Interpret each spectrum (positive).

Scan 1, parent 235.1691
91.0561  5
107.0840  5
109.1004  17 C8H13+ loss of C7H10O2
119.0849  5 C9H11+ loss of C6H12O2
125.0959  18 C8H13O+ loss of C7H10O
137.0953  100 C9H13O+ loss of C6H10O
147.0446  18
151.1110  31 C10H15O+ loss of C5H8O
179.1069  8 C11H15O2+ loss of C4H8
219.0353  5
Call: Ion C15H23O2+, likely [M+H]+ of C15H22O2; structure open. Retention time: 356 s.
Possible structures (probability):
CC(C)=CC(=O)CC(C)C1CCC(C)=CC1=O as [M+H]+, p=31%
CC(C)=CC(=O)CC(C)C1C=C(O)C(C)=CC1 as [M+H]+, p=10%
Bisacurone, CC(C)=CC(=O)CC(C)C1C=CC(C)(O)C(O)C1 as [M+H-H2O]+, p=4%
CC(C)=CC(=O)CC1(C)C2CCC1(C)C(=O)C2 as [M+H]+, p=4%
none of these, p=51%

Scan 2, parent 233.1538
91.0525  7
105.0674  5
107.0854  11 C8H11+ loss of C7H10O2
115.0558  5
117.0695  18 C9H9+ loss of C6H12O2
135.0406  4
135.0807  100 C9H11O+ loss of C6H10O
136.0802  4
Call: Ion formula C15H21O2+; adduct and structure open. Retention time: 368 s.
Possible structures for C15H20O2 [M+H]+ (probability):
CC(C)=CC(=O)CC(C)c1ccc(C)cc1O, p=9%
Turmeronol A, CC(C)=CC(=O)CC(C)c1ccc(C)c(O)c1, p=6%
none of these, p=85%

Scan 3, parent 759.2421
177.0539  11 C10H9O3+
388.1076  4
391.1154  100 C21H20NaO6+
392.1187  24
393.1210  4
397.1098  9 C16H22NaO10+
409.1264  4
Call: Ion formula C42H40NaO12+; adduct and structure open. Retention time: 371 s.

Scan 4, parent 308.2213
91.0553  4
119.0499  10 C8H7O+ loss of C10H23NO2
131.0498  6 C9H7O+ loss of C9H23NO2
137.0598  100 C8H9O2+ loss of C10H21NO
138.0624  6
147.0437  38 C9H7O2+ loss of C9H23NO
Call: Ion formula C18H30NO3+; adduct and structure open. Retention time: 386 s.

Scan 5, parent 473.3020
121.1006  10 C9H13+
145.0273  6 C9H5O2+
177.0539  17 C10H9O3+
219.1718  9 C13H24NaO+
251.0427  8
255.1343  62 C15H20NaO2+
256.1403  8
307.1080  9
363.1732  11
473.3022  100 precursor
Call: Ion formula C30H42NaO3+; adduct and structure open. This ion alone may not settle the call. Retention time: 500 s.

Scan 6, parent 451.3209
83.0493  45 C5H7O+
121.1020  16 C9H13+
169.1010  26 C13H13+
173.0963  18 C12H13O+
215.1427  100 C15H19O+
216.1457  18
233.1545  15
237.1641  53 C18H21+
335.2376  25 C24H31O+ loss of C6H12O2
451.3222  13 precursor
Call: Ion formula C30H43O3+; adduct and structure open. Retention time: 512 s.

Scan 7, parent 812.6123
184.0725  100 C5H15NO4P+
185.0765  5
207.9959  10
809.5865  4
812.6115  10 precursor
Call: Ion C46H87NO8P+, likely [M+H]+ of C46H86NO8P; structure open. Retention time: 561 s.

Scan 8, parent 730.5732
123.1188  5
184.0734  27 C5H15NO4P+
294.3133  5
307.2993  6 C21H39O+
308.2950  5 C20H38NO+
339.2894  100 C21H39O3+
340.2891  22
367.3212  7 C23H43O3+
392.2895  10
589.5562  8 C39H73O3+ loss of C2H8NO4P
Call: Ion formula C41H81NO7P+; adduct and structure open. Retention time: 564 s.

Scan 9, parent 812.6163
184.0729  100 C5H15NO4P+
185.0758  5
207.9980  12
812.6139  13 precursor
Call: Fragments are those of a phosphatidylcholine. Mass fits PC 38:3, C46H86NO8P, as [M+H]+. Retention time: 593 s.

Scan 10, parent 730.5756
184.0738  13 C5H15NO4P+
265.2521  6 C18H33O+
307.2986  8 C21H39O+
339.2891  100 C21H39O3+
340.2909  15
367.3244  7
392.2921  13 C20H43NO4P+
589.5522  10
590.5630  7 C35H77NO3P+ loss of C6H4O4
Call: Ion formula C41H81NO7P+; adduct and structure open. Retention time: 598 s.

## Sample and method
Source given for the study: food metagenome
MS platform: maXis
Method: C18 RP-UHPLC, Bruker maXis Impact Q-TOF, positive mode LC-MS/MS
Extract: ethanol
Material: food and beverage
Title: Global Foodomics dataset 3500
MassIVE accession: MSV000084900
